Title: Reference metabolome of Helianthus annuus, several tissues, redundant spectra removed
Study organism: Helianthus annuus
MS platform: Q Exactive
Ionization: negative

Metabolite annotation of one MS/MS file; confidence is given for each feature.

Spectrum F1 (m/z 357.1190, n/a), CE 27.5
strong (>30%): 59.0138 [C2H3O2-] 162.0322 [C9H6O3-•] 177.0556 [C10H9O3-]
medium (5-30%): 71.0138 [C3H3O2-] 89.0244 [C3H5O3-] 101.0245 [C4H5O3-] 113.0245 [C5H5O3-] 118.9809 119.0350 [C4H7O4-] 135.0453 [C8H7O2-] 136.0163 151.0400 [C8H7O3-] 153.0197 [C7H5O4-] 153.0554 [C8H9O3-] 163.0368 178.0593 180.0420 195.0660 [C10H11O4-]
Best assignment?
C16H21O9-; most likely C16H22O9 as [M-H]-. No structure assigned.

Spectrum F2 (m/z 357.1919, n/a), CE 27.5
strong (>30%): 59.0138 [C2H3O2-]
medium (5-30%): 315.1814 [C16H27O6-]
weak (<5%): 71.0139 73.0296 85.0293 101.0243 147.0303 161.0459 183.1396
Best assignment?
C18H29O7-; most likely C18H30O7 as [M-H]-. No structure assigned.

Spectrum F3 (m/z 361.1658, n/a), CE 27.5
strong (>30%): 99.0453 [C5H7O2-] 190.0997 [C12H14O2-•] 203.1078 [C13H15O2-] 216.1152 217.1231 [C14H17O2-] 218.0941 231.1387 243.1387 259.1703 [C17H23O2-] 287.1654 [C18H23O3-]
medium (5-30%): 97.0658 [C6H9O-] 162.0682 [C10H10O2-•] 175.0766 [C11H11O2-] 189.0917 [C12H13O2-] 288.1698 317.1768 [C19H25O4-] 333.2071 343.1911
Identity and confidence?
C20H25O6-; most likely C20H26O6 as [M-H]-. No structure assigned.

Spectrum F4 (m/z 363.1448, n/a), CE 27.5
strong (>30%): 85.0295 [C4H5O2-] 215.1076 [C14H15O2-]
medium (5-30%): 57.0345 [C3H5O-] 145.0662 [C10H9O-] 157.0661 [C11H9O-] 173.0968 [C12H13O-] 197.0965 203.1074 [C13H15O2-] 233.1181 [C14H17O3-] 259.0982 [C15H15O4-]
weak (<5%): 185.0601 185.0963 200.0841 215.1283 216.1107 234.1214 247.0987 277.1080
Identity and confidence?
C19H23O7-; most likely C19H24O7 as [M-H]-. No structure assigned. Class: Prenol lipids.

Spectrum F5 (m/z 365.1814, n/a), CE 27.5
strong (>30%): 59.0138 [C2H3O2-] 203.1287 [C10H19O4-] 365.1814 [C16H29O9- precursor]
medium (5-30%): 71.0138 [C3H3O2-] 85.0295 [C4H5O2-] 89.0244 [C3H5O3-] 96.9602 98.9559 101.0244 [C4H5O3-] 113.0244 [C5H5O3-] 119.0350 [C4H7O4-] 142.0662 157.1234 [C9H17O2-] 159.0451 [C10H7O2-] 186.0563 203.0350
weak (<5%): 80.9652 130.0425
Which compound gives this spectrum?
C16H29O9-; most likely C16H30O9 as [M-H]-. No structure assigned.

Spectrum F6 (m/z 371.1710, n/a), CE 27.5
strong (>30%): 208.1104 [C12H16O3-•] 209.1181 [C12H17O3-]
medium (5-30%): 59.0138 [C2H3O2-] 71.0138 [C3H3O2-] 89.0246 [C3H5O3-] 122.0374 [C7H6O2-•] 125.0245 [C6H5O3-] 149.0608 [C9H9O2-] 152.0115 167.0350 [C8H7O4-] 210.1216
weak (<5%): 85.0296 [C4H5O2-] 96.9601 101.0242 [C4H5O3-] 113.0246 [C5H5O3-] 151.0768 163.0765 191.1073
Best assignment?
C18H27O8-; most likely C18H28O8 as [M-H]-. No structure assigned.

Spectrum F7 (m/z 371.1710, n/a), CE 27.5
strong (>30%): 59.0138 [C2H3O2-] 87.0087 [C3H3O3-]
medium (5-30%): 71.0138 [C3H3O2-] 73.0294 [C3H5O2-] 85.0295 [C4H5O2-] 86.0009 101.0244 [C4H5O3-] 113.0245 [C5H5O3-] 161.0457 [C6H9O5-] 167.1076 [C10H15O2-] 181.1230 [C11H17O2-] 239.1288 [C13H19O4-] 329.1604
weak (<5%): 83.0139 [C4H3O2-] 84.0218 99.0089 165.0924 330.1642
What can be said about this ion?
C18H27O8-; most likely C18H28O8 as [M-H]-. No structure assigned.

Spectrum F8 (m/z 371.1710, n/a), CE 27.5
strong (>30%): 208.1103 [C12H16O3-•] 209.1181 [C12H17O3-]
medium (5-30%): 122.0374 [C7H6O2-•] 149.0607 [C9H9O2-] 152.0115 167.0349 [C8H7O4-] 210.1217
weak (<5%): 59.0138 71.0138 [C3H3O2-] 85.0295 101.0244 121.0299 134.0372 151.0764 163.0756 191.1074 [C12H15O2-] 194.0936 207.1021
What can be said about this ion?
C18H27O8-; most likely C18H28O8 as [M-H]-. No structure assigned.

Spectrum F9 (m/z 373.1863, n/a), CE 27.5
strong (>30%): 59.0138 [C2H3O2-]
medium (5-30%): 71.0138 [C3H3O2-] 73.0295 [C3H5O2-] 85.0295 [C4H5O2-] 101.0244 [C4H5O3-] 113.0243 [C5H5O3-] 161.0454 [C6H9O5-] 331.1762 [C16H27O7-] 373.1862 [C18H29O8- precursor]
weak (<5%): 83.0141 89.0245 99.0085 169.1234 313.1642
Annotation?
C18H29O8-; most likely C18H30O8 as [M-H]-. No structure assigned.

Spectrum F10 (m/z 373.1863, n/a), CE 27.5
strong (>30%): 59.0138 [C2H3O2-]
medium (5-30%): 241.1081 [C12H17O5-]
weak (<5%): 71.0136 73.0295 85.0294 89.0244 101.0246 123.0820 149.0456 151.0402 191.0566 197.1186 297.0885
Annotation?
C18H29O8-; most likely C18H30O8 as [M-H]-. No structure assigned.

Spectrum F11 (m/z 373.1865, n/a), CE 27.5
strong (>30%): 59.0138 [C2H3O2-]
medium (5-30%): 71.0138 [C3H3O2-] 73.0295 [C3H5O2-] 85.0295 [C4H5O2-] 89.0244 [C3H5O3-] 101.0244 [C4H5O3-] 113.0243 [C5H5O3-] 161.0455 [C6H9O5-] 197.1181 [C11H17O3-] 241.1081 [C12H17O5-] 331.1762 [C16H27O7-] 373.1881 [C18H29O8- precursor]
weak (<5%): 71.0504 [C4H7O-] 83.0141 119.0347 149.0460 153.1289
Best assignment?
C18H29O8-; most likely C18H30O8 as [M-H]-. No structure assigned.

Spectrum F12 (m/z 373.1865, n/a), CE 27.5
strong (>30%): 59.0138 [C2H3O2-]
medium (5-30%): 71.0138 [C3H3O2-] 73.0295 [C3H5O2-] 101.0244 [C4H5O3-] 173.0454 [C7H9O5-] 241.1079 [C12H17O5-] 331.1765 [C16H27O7-]
weak (<5%): 85.0297 89.0244 113.0247 123.0816 149.0458 161.0460
Best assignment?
C18H29O8-; most likely C18H30O8 as [M-H]-. No structure assigned.
